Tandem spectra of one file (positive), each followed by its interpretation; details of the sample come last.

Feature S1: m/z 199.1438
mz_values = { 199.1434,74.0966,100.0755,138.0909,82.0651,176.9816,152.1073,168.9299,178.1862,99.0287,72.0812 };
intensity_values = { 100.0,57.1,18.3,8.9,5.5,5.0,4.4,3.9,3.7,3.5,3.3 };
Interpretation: Ion formula C10H19N2O2+; adduct and structure open. Confidence 0.99. Elutes at 0.8 min.
Ranked candidates for C10H15NO2 [M+NH4]+: Etilefrine, CCNCC(O)c1cccc(O)c1 (0.23); other (0.77)
Peak assignments: 72.0812 C4H10N+; 74.0966 C4H12N+; 82.0651 C5H8N+; 100.0755 C5H10NO+; 138.0909 C8H12NO+; 152.1073 C9H14NO+; 199.1434 C10H19N2O2+ (precursor)

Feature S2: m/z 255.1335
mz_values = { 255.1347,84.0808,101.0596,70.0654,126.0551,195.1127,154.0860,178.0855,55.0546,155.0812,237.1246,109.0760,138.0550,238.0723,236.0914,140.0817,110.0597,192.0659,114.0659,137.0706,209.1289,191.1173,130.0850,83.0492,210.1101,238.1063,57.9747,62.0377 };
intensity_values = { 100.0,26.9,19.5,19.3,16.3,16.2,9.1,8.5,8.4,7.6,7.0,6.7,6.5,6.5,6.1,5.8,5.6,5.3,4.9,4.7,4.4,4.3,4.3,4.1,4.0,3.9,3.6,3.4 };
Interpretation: Ion formula C12H19N2O4+; adduct and structure open. Likely class: Carboxylic acids and derivatives. Confidence 0.98. Elutes at 0.5 min.
Ranked candidates for C12H18N2O4 [M+H]+: Pyridosine, Cc1cc(=O)c(O)cn1CCCCC(N)C(=O)O (0.24); Furosine, NC(CCCCNCC(=O)c1ccco1)C(=O)O (0.05); other (0.71)
Peak assignments: 55.0546 C4H7+; 70.0654 C4H8N+; 83.0492 C5H7O+; 84.0808 C5H10N+; 101.0596 C5H9O2+; 109.0760 C6H9N2+; 110.0597 C6H8NO+; 126.0551 C6H8NO2+; 137.0706 C7H9N2O+; 138.0550 C7H8NO2+; 154.0860 C8H12NO2+; 155.0812 C7H11N2O2+; 178.0855 C10H12NO2+; 191.1173 C11H15N2O+; 192.0659 C10H10NO3+; 195.1127 C10H15N2O2+; 209.1289 C11H17N2O2+; 238.1063 C12H16NO4+; 255.1347 C12H19N2O4+ (precursor)

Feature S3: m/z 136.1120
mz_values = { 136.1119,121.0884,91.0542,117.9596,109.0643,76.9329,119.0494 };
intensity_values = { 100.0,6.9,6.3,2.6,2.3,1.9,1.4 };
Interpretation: Ion formula C9H14N+; adduct and structure open. Likely class: Benzene and substituted derivatives. Confidence 0.99. Elutes at 1.2 min.
Peak assignments: 91.0542 C7H7+; 121.0884 C8H11N+•; 136.1119 C9H14N+ (precursor)

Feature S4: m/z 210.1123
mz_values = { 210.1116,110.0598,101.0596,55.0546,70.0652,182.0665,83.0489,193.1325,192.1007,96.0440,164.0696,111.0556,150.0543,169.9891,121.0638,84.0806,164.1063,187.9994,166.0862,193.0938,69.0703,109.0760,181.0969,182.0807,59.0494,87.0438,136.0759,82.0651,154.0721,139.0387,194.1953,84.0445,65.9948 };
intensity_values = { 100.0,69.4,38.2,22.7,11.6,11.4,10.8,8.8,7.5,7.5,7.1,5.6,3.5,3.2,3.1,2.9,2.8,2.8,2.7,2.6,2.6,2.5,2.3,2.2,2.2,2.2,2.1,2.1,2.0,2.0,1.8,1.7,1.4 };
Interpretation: Ion formula C11H16NO3+; adduct and structure open. Confidence 0.99. Elutes at 0.5 min.
Peak assignments: 55.0546 C4H7+; 70.0652 C4H8N+; 83.0489 C5H7O+; 84.0806 C5H10N+; 96.0440 C5H6NO+; 101.0596 C5H9O2+; 110.0598 C6H8NO+; 121.0638 C8H9O+; 150.0543 C8H8NO2+; 164.0696 C9H10NO2+; 164.1063 C10H14NO+; 192.1007 C11H14NO2+; 210.1116 C11H16NO3+ (precursor)

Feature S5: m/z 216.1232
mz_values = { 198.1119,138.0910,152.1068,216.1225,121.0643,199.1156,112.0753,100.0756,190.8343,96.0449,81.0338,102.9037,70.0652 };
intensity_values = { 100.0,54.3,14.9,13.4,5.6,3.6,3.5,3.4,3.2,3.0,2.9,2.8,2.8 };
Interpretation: Likely formula C10H17NO4 ([M+H]+, ion C10H18NO4+). Confidence 0.93. Elutes at 0.6 min.
Peak assignments: 121.0643 C8H9O+; 138.0910 C8H12NO+; 152.1068 C9H14NO+; 198.1119 C10H16NO3+; 216.1225 C10H18NO4+ (precursor)

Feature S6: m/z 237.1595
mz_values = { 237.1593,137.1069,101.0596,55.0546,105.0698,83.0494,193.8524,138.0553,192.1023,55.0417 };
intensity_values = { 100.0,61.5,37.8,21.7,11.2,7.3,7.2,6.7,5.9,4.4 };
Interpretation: Ion formula C13H21N2O2+; adduct and structure open. Confidence 0.98. Elutes at 0.9 min.
Peak assignments: 55.0546 C4H7+; 83.0494 C5H7O+; 101.0596 C5H9O2+; 105.0698 C8H9+; 137.1069 C8H13N2+; 138.0553 C7H8NO2+; 192.1023 C11H14NO2+; 237.1593 C13H21N2O2+ (precursor)

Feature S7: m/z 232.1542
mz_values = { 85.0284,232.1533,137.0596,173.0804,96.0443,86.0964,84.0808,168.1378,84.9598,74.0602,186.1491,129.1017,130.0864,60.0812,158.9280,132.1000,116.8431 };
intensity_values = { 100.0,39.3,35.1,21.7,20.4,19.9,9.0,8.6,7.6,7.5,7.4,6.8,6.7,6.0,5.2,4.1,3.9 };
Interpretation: Level 3: CAR 4:0 | C11H21NO4 | [M+H]+. Elutes at 0.6 min.
Peak assignments: 60.0812 C3H10N+; 74.0602 C3H8NO+; 84.0808 C5H10N+; 85.0284 C4H5O2+; 86.0964 C5H12N+; 96.0443 C5H6NO+; 130.0864 C6H12NO2+; 137.0596 C8H9O2+; 168.1378 C10H18NO+; 173.0804 C8H13O4+; 186.1491 C10H20NO2+; 232.1533 C11H22NO4+ (precursor)

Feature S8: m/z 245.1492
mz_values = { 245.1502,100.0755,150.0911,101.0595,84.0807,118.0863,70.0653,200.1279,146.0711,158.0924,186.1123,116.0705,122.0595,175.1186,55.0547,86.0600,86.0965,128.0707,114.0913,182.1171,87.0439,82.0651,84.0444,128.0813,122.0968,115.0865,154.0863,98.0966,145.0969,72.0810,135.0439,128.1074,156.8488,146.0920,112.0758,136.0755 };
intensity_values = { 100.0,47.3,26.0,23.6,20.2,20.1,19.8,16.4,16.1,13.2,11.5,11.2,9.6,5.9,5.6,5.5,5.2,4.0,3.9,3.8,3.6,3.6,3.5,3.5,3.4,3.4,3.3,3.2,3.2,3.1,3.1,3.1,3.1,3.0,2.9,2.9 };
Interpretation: Ion formula C11H21N2O4+; adduct and structure open. Likely class: Carboxylic acids and derivatives. Confidence 1.00. Elutes at 0.4 min.
Peak assignments: 55.0547 C4H7+; 70.0653 C4H8N+; 72.0810 C4H10N+; 82.0651 C5H8N+; 84.0444 C4H6NO+; 84.0807 C5H10N+; 86.0600 C4H8NO+; 86.0965 C5H12N+; 87.0439 C4H7O2+; 98.0966 C6H12N+; 100.0755 C5H10NO+; 101.0595 C5H9O2+; 112.0758 C6H10NO+; 114.0913 C6H12NO+; 115.0865 C5H11N2O+; 116.0705 C5H10NO2+; 118.0863 C5H12NO2+; 122.0595 C7H8NO+; 122.0968 C8H12N+; 128.0707 C6H10NO2+; 128.1074 C7H14NO+; 135.0439 C8H7O2+; 136.0755 C8H10NO+; 145.0969 C6H13N2O2+; 150.0911 C9H12NO+; 154.0863 C8H12NO2+; 182.1171 C10H16NO2+; 186.1123 C9H16NO3+; 200.1279 C10H18NO3+; 245.1502 C11H21N2O4+ (precursor)

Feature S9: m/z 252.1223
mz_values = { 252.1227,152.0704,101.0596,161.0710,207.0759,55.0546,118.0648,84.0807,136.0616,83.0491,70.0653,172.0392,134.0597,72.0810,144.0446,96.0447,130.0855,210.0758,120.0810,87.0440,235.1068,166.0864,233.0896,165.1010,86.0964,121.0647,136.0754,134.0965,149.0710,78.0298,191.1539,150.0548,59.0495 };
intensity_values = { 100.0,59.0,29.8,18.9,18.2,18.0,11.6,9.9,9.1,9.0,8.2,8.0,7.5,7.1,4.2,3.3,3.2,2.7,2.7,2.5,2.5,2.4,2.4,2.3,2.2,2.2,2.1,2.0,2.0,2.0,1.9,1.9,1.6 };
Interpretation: Ion formula C13H18NO4+; adduct and structure open. Confidence 0.99. Elutes at 0.4 min.
Peak assignments: 55.0546 C4H7+; 70.0653 C4H8N+; 72.0810 C4H10N+; 83.0491 C5H7O+; 84.0807 C5H10N+; 87.0440 C4H7O2+; 96.0447 C5H6NO+; 101.0596 C5H9O2+; 118.0648 C8H8N+; 120.0810 C8H10N+; 130.0855 C6H12NO2+; 134.0597 C8H8NO+; 152.0704 C8H10NO2+; 166.0864 C9H12NO2+; 172.0392 C10H6NO2+; 210.0758 C10H12NO4+; 252.1227 C13H18NO4+ (precursor)

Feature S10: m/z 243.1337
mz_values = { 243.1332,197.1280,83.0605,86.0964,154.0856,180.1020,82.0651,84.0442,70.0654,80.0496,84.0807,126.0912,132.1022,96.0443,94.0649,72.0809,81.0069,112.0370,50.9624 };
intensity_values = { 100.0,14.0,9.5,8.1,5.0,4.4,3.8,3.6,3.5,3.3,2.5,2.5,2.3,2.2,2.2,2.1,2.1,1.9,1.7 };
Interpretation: Ion formula C11H19N2O4+; adduct and structure open. Likely class: Carboxylic acids and derivatives. Confidence 1.00. Elutes at 0.6 min.
Peak assignments: 70.0654 C4H8N+; 72.0809 C4H10N+; 80.0496 C5H6N+; 82.0651 C5H8N+; 83.0605 C4H7N2+; 84.0442 C4H6NO+; 84.0807 C5H10N+; 86.0964 C5H12N+; 94.0649 C6H8N+; 96.0443 C5H6NO+; 126.0912 C7H12NO+; 132.1022 C6H14NO2+; 154.0856 C8H12NO2+; 180.1020 C10H14NO2+; 197.1280 C10H17N2O2+; 243.1332 C11H19N2O4+ (precursor)

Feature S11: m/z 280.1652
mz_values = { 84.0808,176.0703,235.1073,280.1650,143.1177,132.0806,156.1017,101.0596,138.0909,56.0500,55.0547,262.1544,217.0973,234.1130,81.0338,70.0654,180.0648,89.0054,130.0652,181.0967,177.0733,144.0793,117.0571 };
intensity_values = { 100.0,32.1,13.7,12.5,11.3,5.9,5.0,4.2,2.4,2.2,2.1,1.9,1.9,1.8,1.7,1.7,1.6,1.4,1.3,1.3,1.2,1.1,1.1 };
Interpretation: Ion formula C14H22N3O3+; adduct and structure open. Confidence 0.98. Elutes at 0.5 min.
Peak assignments: 84.0808 C5H10N+; 101.0596 C5H9O2+; 132.0806 C9H10N+; 143.1177 C7H15N2O+; 156.1017 C8H14NO2+; 176.0703 C10H10NO2+; 235.1073 C12H15N2O3+; 280.1650 C14H22N3O3+ (precursor)

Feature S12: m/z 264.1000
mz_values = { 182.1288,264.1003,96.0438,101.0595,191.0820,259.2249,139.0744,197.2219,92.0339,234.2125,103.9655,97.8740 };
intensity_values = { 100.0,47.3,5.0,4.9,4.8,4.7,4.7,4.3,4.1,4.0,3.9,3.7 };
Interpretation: No confident match or formula. Elutes at 0.6 min.

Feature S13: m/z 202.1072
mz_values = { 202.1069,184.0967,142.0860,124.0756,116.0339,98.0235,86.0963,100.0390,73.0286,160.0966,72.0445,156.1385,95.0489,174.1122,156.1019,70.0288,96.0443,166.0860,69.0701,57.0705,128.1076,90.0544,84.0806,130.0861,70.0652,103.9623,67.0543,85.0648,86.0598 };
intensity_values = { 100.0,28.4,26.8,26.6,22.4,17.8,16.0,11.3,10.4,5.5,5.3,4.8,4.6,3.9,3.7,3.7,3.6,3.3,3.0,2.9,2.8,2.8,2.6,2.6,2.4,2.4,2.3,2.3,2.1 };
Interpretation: Ion formula C9H16NO4+; adduct and structure open. Likely class: Organooxygen compounds. Confidence 1.00. Elutes at 0.5 min.
Peak assignments: 57.0705 C4H9+; 67.0543 C5H7+; 69.0701 C5H9+; 70.0288 C3H4NO+; 70.0652 C4H8N+; 72.0445 C3H6NO+; 73.0286 C3H5O2+; 84.0806 C5H10N+; 85.0648 C5H9O+; 86.0598 C4H8NO+; 86.0963 C5H12N+; 90.0544 C3H8NO2+; 95.0489 C6H7O+; 96.0443 C5H6NO+; 98.0235 C4H4NO2+; 100.0390 C4H6NO2+; 116.0339 C4H6NO3+; 124.0756 C7H10NO+; 128.1076 C7H14NO+; 130.0861 C6H12NO2+; 142.0860 C7H12NO2+; 156.1019 C8H14NO2+; 160.0966 C7H14NO3+; 166.0860 C9H12NO2+; 174.1122 C8H16NO3+; 184.0967 C9H14NO3+; 202.1069 C9H16NO4+ (precursor)

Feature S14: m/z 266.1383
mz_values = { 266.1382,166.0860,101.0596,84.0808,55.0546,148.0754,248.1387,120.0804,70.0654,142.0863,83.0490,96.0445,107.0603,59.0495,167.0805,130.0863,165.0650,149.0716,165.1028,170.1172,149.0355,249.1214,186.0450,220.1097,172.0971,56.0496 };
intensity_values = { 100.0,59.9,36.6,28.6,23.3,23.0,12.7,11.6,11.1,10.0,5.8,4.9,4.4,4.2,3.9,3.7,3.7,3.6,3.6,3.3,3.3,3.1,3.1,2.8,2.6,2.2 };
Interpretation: Ion formula C14H20NO4+; adduct and structure open. Confidence 0.99. Elutes at 0.5 min.
Peak assignments: 55.0546 C4H7+; 59.0495 C3H7O+; 70.0654 C4H8N+; 83.0490 C5H7O+; 84.0808 C5H10N+; 96.0445 C5H6NO+; 101.0596 C5H9O2+; 120.0804 C8H10N+; 130.0863 C6H12NO2+; 142.0863 C7H12NO2+; 148.0754 C9H10NO+; 166.0860 C9H12NO2+; 170.1172 C9H16NO2+; 172.0971 C8H14NO3+; 266.1382 C14H20NO4+ (precursor)

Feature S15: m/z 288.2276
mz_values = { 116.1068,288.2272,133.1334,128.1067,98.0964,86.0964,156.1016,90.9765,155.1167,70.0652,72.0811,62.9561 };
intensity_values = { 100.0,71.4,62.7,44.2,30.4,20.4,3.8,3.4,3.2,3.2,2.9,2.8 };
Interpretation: Likely formula C14H29N3O3 ([M+H]+, ion C14H30N3O3+). Likely class: Carboxylic acids and derivatives. Confidence 0.95. Elutes at 0.7 min.
Peak assignments: 86.0964 C5H12N+; 98.0964 C6H12N+; 116.1068 C6H14NO+; 128.1067 C7H14NO+; 133.1334 C6H17N2O+; 288.2272 C14H30N3O3+ (precursor)

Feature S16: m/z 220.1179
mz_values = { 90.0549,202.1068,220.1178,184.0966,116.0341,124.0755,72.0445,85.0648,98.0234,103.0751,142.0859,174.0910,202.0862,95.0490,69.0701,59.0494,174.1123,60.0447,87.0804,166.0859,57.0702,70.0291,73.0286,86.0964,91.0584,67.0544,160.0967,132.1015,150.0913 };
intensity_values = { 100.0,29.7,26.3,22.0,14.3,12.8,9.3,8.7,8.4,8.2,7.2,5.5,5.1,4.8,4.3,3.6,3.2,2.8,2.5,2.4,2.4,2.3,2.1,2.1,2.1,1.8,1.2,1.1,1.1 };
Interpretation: Level 2: pantothenic acid | C9H17NO5 | [M+H]+ | CC(C)(CO)C(O)C(=O)NCCC(=O)O. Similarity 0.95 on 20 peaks. Elutes at 0.5 min.
Peak assignments: 57.0702 C4H9+; 59.0494 C3H7O+; 67.0544 C5H7+; 69.0701 C5H9+; 70.0291 C3H4NO+; 72.0445 C3H6NO+; 73.0286 C3H5O2+; 85.0648 C5H9O+; 86.0964 C5H12N+; 87.0804 C5H11O+; 90.0549 C3H8NO2+; 95.0490 C6H7O+; 98.0234 C4H4NO2+; 103.0751 C5H11O2+ (piece *C(O)C(C)(C)CO); 116.0341 C4H6NO3+ (piece *C(=O)NCCC(=O)O); 124.0755 C7H10NO+; 142.0859 C7H12NO2+; 160.0967 C7H14NO3+ (piece *CNC(=O)C(O)C(C)(C)CO); 166.0859 C9H12NO2+; 174.1123 C8H16NO3+; 184.0966 C9H14NO3+; 202.1068 C9H16NO4+; 220.1178 C9H18NO5+ (precursor)

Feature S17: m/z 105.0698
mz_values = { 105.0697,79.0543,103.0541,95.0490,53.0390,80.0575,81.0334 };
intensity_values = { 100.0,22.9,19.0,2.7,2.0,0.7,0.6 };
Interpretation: Ion formula C8H9+; adduct and structure open. Confidence 1.00. Elutes at 0.7 min.
Peak assignments: 53.0390 C4H5+; 79.0543 C6H7+; 105.0697 C8H9+ (precursor)

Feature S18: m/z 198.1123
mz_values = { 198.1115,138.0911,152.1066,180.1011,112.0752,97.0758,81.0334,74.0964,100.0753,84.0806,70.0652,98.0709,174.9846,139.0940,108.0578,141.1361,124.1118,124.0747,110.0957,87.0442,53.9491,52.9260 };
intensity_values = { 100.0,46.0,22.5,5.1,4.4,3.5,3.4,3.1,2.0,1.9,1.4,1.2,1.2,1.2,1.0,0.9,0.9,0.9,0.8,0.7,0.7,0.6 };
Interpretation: Ion formula C10H16NO3+; adduct and structure open. Confidence 1.00. Elutes at 0.6 min.
Peak assignments: 74.0964 C4H12N+; 81.0334 C5H5O+; 84.0806 C5H10N+; 100.0753 C5H10NO+; 112.0752 C6H10NO+; 138.0911 C8H12NO+; 152.1066 C9H14NO+; 180.1011 C10H14NO2+; 198.1115 C10H16NO3+ (precursor)

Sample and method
Sample origin: Rattus norvegicus
Instrument: Q Exactive
Run details: method: C18 reverse phase, positive mode, Q Exactive; material: cecum; setting: site MI; extract: 50% MeOH
Project: CMI - SEED - Cecum Metabolomics
